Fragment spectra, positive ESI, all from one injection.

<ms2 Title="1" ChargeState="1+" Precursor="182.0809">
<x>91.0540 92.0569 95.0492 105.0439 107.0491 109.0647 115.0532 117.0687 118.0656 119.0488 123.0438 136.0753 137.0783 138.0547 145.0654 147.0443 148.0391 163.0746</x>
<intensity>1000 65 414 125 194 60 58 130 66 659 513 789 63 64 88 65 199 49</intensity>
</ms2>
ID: Level 3: C9H11NO3 | [M+H]+ | Tyrosine or isomer | NC(Cc1ccc(O)cc1)C(=O)O. (Carboxylic acids and derivatives). It comes off at 21 s.
Annotated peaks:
  147.0443 C9H7O2+ loss of H2O + NH3
  136.0753 C8H10NO+ loss of CH2O2
  123.0438 C7H7O2+ loss of C2H5NO
  119.0488 C8H7O+ loss of CH5NO2
  118.0656 C8H8N+ loss of CH2O2 + H2O
  109.0647 C7H9O+ loss of C2H3NO2
  107.0491 C7H7O+ loss of C2H5NO2
  95.0492 C6H7O+ loss of C3H5NO2
  91.0540 C7H7+ loss of C2H5NO3

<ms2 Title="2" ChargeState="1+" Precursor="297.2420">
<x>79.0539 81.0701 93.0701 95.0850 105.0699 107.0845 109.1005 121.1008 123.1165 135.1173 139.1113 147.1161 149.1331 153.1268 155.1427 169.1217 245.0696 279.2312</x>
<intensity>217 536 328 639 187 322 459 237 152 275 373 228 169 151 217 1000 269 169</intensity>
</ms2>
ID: The ion is C18H33O3+. It comes off at 419 s.
Annotated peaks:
  279.2312 C18H31O2+ loss of H2O
  169.1217 C10H17O2+
  155.1427 C10H19O+
  153.1268 C10H17O+
  149.1331 C11H17+
  147.1161 C11H15+
  139.1113 C9H15O+
  135.1173 C10H15+
  123.1165 C9H15+
  121.1008 C9H13+
  109.1005 C8H13+
  107.0845 C8H11+
  105.0699 C8H9+
  95.0850 C7H11+
  93.0701 C7H9+
  81.0701 C6H9+
  79.0539 C6H7+

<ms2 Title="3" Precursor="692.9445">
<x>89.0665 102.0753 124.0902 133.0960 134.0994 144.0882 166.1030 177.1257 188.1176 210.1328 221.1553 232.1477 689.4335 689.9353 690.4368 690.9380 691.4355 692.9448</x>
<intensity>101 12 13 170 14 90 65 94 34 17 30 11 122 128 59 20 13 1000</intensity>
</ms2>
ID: Unassigned. It comes off at 250 s.

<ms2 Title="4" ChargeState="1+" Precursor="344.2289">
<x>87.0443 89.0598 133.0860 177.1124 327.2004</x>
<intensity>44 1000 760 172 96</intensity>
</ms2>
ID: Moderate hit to heptaethylene glycol, OCCOCCOCCOCCOCCOCCOCCO; C14H30O8 as [M+NH4]+. The formula is firmer than the structure. (Organic oxygen compounds / Organooxygen compounds). It comes off at 152 s.
Annotated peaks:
  133.0860 C6H13O3+
  89.0598 C4H9O2+
  87.0443 C4H7O2+

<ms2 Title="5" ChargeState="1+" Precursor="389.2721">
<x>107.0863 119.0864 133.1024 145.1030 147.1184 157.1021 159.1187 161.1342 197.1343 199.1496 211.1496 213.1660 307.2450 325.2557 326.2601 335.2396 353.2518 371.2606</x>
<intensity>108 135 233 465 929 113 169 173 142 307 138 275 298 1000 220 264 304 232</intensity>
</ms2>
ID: The ion is C24H37O4+. Class: Steroids and steroid derivatives. It comes off at 343 s.
Annotated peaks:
  371.2606 C24H35O3+ loss of H2O
  335.2396 C24H31O+ loss of 3 H2O
  325.2557 C23H33O+ loss of CH2O2 + H2O
  307.2450 C23H31+ loss of CH6O4
  213.1660 C16H21+
  211.1496 C16H19+
  199.1496 C15H19+
  197.1343 C15H17+
  161.1342 C12H17+
  159.1187 C12H15+
  157.1021 C12H13+
  147.1184 C11H15+
  145.1030 C11H13+
  133.1024 C10H13+
  119.0864 C9H11+
  107.0863 C8H11+

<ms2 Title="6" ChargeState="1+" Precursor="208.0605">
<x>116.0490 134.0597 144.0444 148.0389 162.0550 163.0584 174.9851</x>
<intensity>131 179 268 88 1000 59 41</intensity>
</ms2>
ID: Ion C10H10NO4+, likely [M+H]+ of C10H9NO4; structure open. Class: Indoles and derivatives. It comes off at 94 s.
Chance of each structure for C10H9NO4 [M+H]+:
  2-(7-hydroxy-2-oxo-1,3-dihydroindol-3-yl)acetic acid, O=C(O)CC1C(=O)Nc2c(O)cccc21 14%
  2-(6-hydroxy-2-oxo-1,3-dihydroindol-3-yl)acetic acid, O=C(O)CC1C(=O)Nc2cc(O)ccc21 5%
  2-(5-hydroxy-2-oxo-1,3-dihydroindol-3-yl)acetic acid, O=C(O)CC1C(=O)Nc2ccc(O)cc21 (in silico) 3%
  none of these 78%
Annotated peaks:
  162.0550 C9H8NO2+ loss of CH2O2
  148.0389 C8H6NO2+ loss of C2H4O2
  144.0444 C9H6NO+ loss of CH2O2 + H2O
  134.0597 C8H8NO+ loss of C2H2O3
  116.0490 C8H6N+ loss of C2H4O4

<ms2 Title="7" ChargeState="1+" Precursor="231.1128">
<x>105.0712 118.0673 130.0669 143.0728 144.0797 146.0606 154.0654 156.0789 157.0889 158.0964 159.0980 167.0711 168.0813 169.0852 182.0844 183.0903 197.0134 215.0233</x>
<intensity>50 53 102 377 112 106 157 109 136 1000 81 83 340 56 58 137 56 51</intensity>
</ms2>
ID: [M+H]+ of C13H14N2O2. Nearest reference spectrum Tetrahydroharman-3-carboxylic acid, CC1NC(C(=O)O)Cc2c1[nH]c1ccccc21; the fit is partial, so an isomer is as likely. Belongs to Alkaloids and derivatives / Harmala alkaloids. It comes off at 143 s.
Annotated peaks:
  168.0813 C12H10N+ loss of CH5NO2
  158.0964 C11H12N+ loss of C2H3NO2
  156.0789 C11H10N+ loss of C2H5NO2
  154.0654 C11H8N+ loss of C2H7NO2
  146.0606 C9H8NO+ loss of C4H7NO
  144.0797 C10H10N+ loss of C3H5NO2
  130.0669 C9H8N+

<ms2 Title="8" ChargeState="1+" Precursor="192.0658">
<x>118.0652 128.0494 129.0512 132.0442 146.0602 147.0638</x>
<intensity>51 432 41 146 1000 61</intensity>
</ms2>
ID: Putatively (2-oxo-2,3-dihydro-1H-indol-3-yl)acetic acid (C10H9NO3, [M+H]+): N1C(=O)C(CC(=O)O)c2ccccc21 The isomer 2-oxo-1,2,3,4-tetrahydroquinoline-4-carboxylic acid (O=C1CC(C(=O)O)c2ccccc2N1) fits about as well. (Organoheterocyclic compounds > Indoles and derivatives). It comes off at 151 s.
Annotated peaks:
  146.0602 C9H8NO+ loss of CH2O2
  132.0442 C8H6NO+ loss of C2H4O2
  128.0494 C9H6N+ loss of CH2O2 + H2O
  118.0652 C8H8N+ loss of C2H2O3

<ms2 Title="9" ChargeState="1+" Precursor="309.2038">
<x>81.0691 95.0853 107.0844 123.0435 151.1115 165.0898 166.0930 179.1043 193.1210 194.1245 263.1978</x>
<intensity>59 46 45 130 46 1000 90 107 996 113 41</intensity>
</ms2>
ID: Ion C18H29O4+, likely [M+H]+ of C18H28O4; structure open. It comes off at 383 s.
Annotated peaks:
  263.1978 C17H27O2+ loss of CH2O2
  193.1210 C12H17O2+
  165.0898 C10H13O2+
  151.1115 C10H15O+
  123.0435 C7H7O2+
  107.0844 C8H11+
  95.0853 C7H11+
  81.0691 C6H9+

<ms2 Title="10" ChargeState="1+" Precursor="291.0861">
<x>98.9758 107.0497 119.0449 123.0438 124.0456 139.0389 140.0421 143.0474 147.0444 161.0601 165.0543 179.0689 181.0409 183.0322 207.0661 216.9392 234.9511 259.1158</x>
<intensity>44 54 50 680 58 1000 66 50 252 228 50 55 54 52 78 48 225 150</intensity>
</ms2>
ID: Formula C15H14O6, ion [M+H]+. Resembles epicatechin (c1(O)cc(C2Oc3cc(O)cc(O)c3CC2O)ccc1O) but not peak for peak; possibly an isomer. The spectrum does not separate it from 3`,4,4`,5,7-Pentahydroxyflavan (Oc1cc(O)c2c(c1)OC(c1ccc(O)c(O)c1)CC2O). Class: Phenylpropanoids and polyketides / Flavonoids. It comes off at 81 s.
Annotated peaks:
  207.0661 C11H11O4+ loss of C4H4O2
  179.0689 C10H11O3+
  165.0543 C9H9O3+
  161.0601 C10H9O2+
  147.0444 C9H7O2+
  143.0474 C10H7O+
  139.0389 C7H7O3+
  123.0438 C7H7O2+

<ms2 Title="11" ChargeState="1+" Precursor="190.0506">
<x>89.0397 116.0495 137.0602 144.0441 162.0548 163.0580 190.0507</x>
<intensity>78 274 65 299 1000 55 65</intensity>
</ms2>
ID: C10H7NO3, [M+H]+: Kynurenic acid or an isomer (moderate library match). O=C(O)c1cc(=O)c2ccccc2[nH]1 Alternative with the same formula: 1-oxo-1,2-dihydroisoquinoline-3-carboxylic acid (O=C(O)c1cc2ccccc2c(=O)[nH]1). (Organoheterocyclic compounds / Quinolines and derivatives). It comes off at 64 s.
Annotated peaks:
  190.0507 C10H8NO3+ precursor
  162.0548 C9H8NO2+ loss of CO
  144.0441 C9H6NO+ loss of CH2O2
  116.0495 C8H6N+ loss of C2H2O3
  89.0397 C7H5+

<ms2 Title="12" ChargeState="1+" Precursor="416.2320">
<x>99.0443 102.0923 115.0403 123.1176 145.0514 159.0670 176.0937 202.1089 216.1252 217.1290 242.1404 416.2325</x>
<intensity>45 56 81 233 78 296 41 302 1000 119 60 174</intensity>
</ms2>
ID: Ion C20H34NO8+, likely [M+H]+ of C20H33NO8; structure open. It comes off at 174 s.
Chance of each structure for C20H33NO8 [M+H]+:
  COC(=O)CCC(=O)OCCN1C(C)(C)CC(OC(=O)CCC(=O)O)CC1(C)C (in silico) 17%
  none of these 83%
Annotated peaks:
  416.2325 C20H34NO8+ precursor
  242.1404 C12H20NO4+
  216.1252 C10H18NO4+
  202.1089 C9H16NO4+
  176.0937 C7H14NO4+
  123.1176 C9H15+
  115.0403 C5H7O3+
  102.0923 C5H12NO+
  99.0443 C5H7O2+

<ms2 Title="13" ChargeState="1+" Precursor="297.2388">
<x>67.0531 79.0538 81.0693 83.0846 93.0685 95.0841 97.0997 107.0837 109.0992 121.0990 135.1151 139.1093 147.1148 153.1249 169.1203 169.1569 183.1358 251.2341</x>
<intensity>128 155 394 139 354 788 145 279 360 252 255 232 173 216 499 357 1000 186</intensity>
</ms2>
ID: The ion is C18H33O3+. It comes off at 422 s.
Annotated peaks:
  251.2341 C17H31O+ loss of CH2O2
  183.1358 C11H19O2+
  169.1569 C11H21O+
  169.1203 C10H17O2+
  135.1151 C10H15+
  107.0837 C8H11+
  97.0997 C7H13+
  95.0841 C7H11+
  93.0685 C7H9+
  83.0846 C6H11+
  81.0693 C6H9+
  79.0538 C6H7+
  67.0531 C5H7+

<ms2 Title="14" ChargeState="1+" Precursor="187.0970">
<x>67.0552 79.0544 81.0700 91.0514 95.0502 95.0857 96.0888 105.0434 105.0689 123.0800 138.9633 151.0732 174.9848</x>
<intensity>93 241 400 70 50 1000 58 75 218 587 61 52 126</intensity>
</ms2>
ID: Ion C9H15O4+, likely [M+H]+ of C9H14O4; structure open. It comes off at 158 s.
Annotated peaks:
  123.0800 C8H11O+ loss of CH2O2 + H2O
  105.0689 C8H9+ loss of CH6O4
  95.0857 C7H11+ loss of C2H4O4
  95.0502 C6H7O+ loss of C3H8O3
  81.0700 C6H9+
  79.0544 C6H7+
  67.0552 C5H7+

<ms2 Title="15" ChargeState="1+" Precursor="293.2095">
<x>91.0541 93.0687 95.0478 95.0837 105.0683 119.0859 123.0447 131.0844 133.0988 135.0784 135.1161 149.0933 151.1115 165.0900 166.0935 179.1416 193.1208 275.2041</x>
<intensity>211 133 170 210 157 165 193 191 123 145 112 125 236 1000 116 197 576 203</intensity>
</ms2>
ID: The ion is C18H29O3+. It comes off at 383 s.
Annotated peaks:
  193.1208 C12H17O2+
  179.1416 C12H19O+
  165.0900 C10H13O2+
  151.1115 C10H15O+
  135.1161 C10H15+
  131.0844 C10H11+
  123.0447 C7H7O2+
  119.0859 C9H11+
  105.0683 C8H9+
  95.0837 C7H11+
  95.0478 C6H7O+
  93.0687 C7H9+
  91.0541 C7H7+

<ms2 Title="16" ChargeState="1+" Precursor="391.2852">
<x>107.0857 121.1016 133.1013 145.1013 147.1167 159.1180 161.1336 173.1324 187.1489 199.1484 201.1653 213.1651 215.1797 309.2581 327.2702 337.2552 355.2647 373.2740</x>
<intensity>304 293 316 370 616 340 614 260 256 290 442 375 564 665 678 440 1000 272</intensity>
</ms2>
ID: 12-Ketolithocholic acid, C24H38O4, [M+H]+, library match (level 2). SMILES CC(CCC(=O)O)C1CCC2C3CCC4CC(O)CCC4(C)C3CC(=O)C12C. (Steroids and steroid derivatives). It comes off at 323 s.
Annotated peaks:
  373.2740 C24H37O3+ loss of H2O
  355.2647 C24H35O2+ loss of 2 H2O
  337.2552 C24H33O+ loss of 3 H2O
  327.2702 C23H35O+ loss of CH2O2 + H2O
  309.2581 C23H33+ loss of CH6O4
  215.1797 C16H23+
  213.1651 C16H21+
  201.1653 C15H21+
  199.1484 C15H19+
  187.1489 C14H19+
  173.1324 C13H17+
  161.1336 C12H17+
  159.1180 C12H15+
  147.1167 C11H15+
  145.1013 C11H13+
  133.1013 C10H13+
  121.1016 C9H13+
  107.0857 C8H11+

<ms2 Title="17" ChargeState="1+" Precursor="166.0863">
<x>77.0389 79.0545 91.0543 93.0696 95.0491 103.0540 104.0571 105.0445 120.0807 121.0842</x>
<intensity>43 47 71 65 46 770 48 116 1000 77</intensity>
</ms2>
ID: [M+H]+, C9H11NO2, NC(Cc1ccccc1)C(=O)O, Phenylalanine [level 2]. Belongs to Organic acids and derivatives / Carboxylic acids and derivatives. It comes off at 28 s.
Annotated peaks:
  120.0807 C8H10N+ phenylalanine immonium
  103.0540 C8H7+ loss of CH5NO2
  95.0491 C6H7O+ loss of C3H5NO
  93.0696 C7H9+ (*Cc1ccccc1)
  91.0543 C7H7+ benzyl/tropylium
  79.0545 C6H7+ (*c1ccccc1)

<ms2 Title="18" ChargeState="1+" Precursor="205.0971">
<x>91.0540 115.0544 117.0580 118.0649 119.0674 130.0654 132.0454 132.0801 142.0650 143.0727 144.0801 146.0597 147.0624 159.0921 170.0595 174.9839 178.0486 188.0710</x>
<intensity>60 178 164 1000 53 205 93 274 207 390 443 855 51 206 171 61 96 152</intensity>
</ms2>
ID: [M+H]+ of Tryptophan (C11H12N2O2); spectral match. NC(Cc1c[nH]c2ccccc12)C(=O)O. Belongs to Indoles and derivatives. It comes off at 52 s.
Annotated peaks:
  188.0710 C11H10NO2+ loss of NH3
  170.0595 C11H8NO+ loss of H2O + NH3
  159.0921 C10H11N2+ tryptophan immonium
  146.0597 C9H8NO+ loss of C2H5NO
  144.0801 C10H10N+ loss of CH3NO2
  142.0650 C10H8N+ loss of CH5NO2
  132.0801 C9H10N+ (*Cc1c[nH]c2ccccc12)
  130.0654 C9H8N+ indolylmethyl (quinolinium)
  118.0649 C8H8N+ (*c1c[nH]c2ccccc12)
  115.0544 C9H7+ loss of C2H6N2O2
  91.0540 C7H7+

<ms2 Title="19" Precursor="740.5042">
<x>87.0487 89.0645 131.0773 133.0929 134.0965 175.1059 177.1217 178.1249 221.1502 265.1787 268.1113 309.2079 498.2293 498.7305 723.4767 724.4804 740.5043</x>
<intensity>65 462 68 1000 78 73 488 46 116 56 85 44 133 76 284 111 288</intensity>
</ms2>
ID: No annotation. It comes off at 214 s.

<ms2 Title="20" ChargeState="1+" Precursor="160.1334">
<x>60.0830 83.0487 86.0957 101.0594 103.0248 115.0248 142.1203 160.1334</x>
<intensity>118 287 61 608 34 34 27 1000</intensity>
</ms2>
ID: The ion is C8H18NO2+. It comes off at 17 s.
Annotated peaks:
  160.1334 C8H18NO2+ precursor
  101.0594 C5H9O2+ loss of C3H9N
  86.0957 C5H12N+ loss of C3H6O2
  83.0487 C5H7O+ loss of C3H11NO

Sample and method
Sample origin: Homo sapiens
Instrument: impact
Material: Urine
Method: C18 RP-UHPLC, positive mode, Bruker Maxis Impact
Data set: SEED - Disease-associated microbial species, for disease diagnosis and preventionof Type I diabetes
Keywords: SEED Grants, GNPS, Metabolomics, Type 1 Diabetes
Accession: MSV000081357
